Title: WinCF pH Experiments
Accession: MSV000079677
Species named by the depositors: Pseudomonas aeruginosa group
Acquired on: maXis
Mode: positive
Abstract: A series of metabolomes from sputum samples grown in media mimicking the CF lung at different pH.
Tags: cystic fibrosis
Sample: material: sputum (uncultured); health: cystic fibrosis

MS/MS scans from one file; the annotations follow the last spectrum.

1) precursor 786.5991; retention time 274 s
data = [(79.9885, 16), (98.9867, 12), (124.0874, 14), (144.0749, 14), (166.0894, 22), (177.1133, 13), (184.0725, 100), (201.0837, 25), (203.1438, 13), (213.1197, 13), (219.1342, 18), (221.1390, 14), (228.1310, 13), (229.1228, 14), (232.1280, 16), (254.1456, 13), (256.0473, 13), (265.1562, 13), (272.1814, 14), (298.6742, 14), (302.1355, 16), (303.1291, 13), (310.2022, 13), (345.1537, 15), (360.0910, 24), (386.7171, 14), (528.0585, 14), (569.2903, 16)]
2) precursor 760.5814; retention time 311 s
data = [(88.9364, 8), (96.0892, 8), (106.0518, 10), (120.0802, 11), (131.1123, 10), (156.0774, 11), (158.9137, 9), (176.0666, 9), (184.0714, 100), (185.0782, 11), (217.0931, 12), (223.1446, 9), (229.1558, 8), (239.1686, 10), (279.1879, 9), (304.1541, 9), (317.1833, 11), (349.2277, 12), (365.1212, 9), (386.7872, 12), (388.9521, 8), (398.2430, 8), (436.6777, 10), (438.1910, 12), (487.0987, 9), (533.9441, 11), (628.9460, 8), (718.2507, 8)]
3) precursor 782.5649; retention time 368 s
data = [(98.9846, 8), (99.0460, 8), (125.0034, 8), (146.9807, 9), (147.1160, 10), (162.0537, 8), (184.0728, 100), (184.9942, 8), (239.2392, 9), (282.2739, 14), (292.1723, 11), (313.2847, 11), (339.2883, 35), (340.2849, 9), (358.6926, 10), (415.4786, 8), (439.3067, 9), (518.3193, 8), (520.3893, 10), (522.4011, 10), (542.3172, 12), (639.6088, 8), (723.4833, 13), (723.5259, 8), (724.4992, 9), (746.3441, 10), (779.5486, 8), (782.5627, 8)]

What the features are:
1 (786.5991): Lipid: PC 36:2 (C44H84NO8P, [M+H]+). Sum composition; the individual chains are not resolved.
Annotated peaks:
  310.2022 C17H28NO4+
  302.1355 C10H25NO7P+
  265.1562 C12H26O4P+
  229.1228 C15H17O2+
  203.1438 C14H19O+
2 (760.5814): Lipid: PC 34:1 (C42H82NO8P, [M+H]+). Only the total of carbons and double bonds is known.
Annotated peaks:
  304.1541 C17H22NO4+
  223.1446 C10H24O3P+
  156.0774 C4H15NO3P+
  120.0802 C8H10N+
3 (782.5649): Composition C42H82NNaO8P+; not identified further. Another ion of the same compound would help confirm this. Confidence 0.93.
Annotated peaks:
  782.5627 C42H82NNaO8P+ precursor
  723.5259 C40H77NaO7P+ (loss of C2H5NO)
  520.3893 C29H56NNaO3P+
  518.3193 C24H50NNaO7P+
  340.2849 C20H38NO3+
  162.0537 C9H8NO2+
  147.1160 C11H15+
  146.9807 C2H5NaO4P+
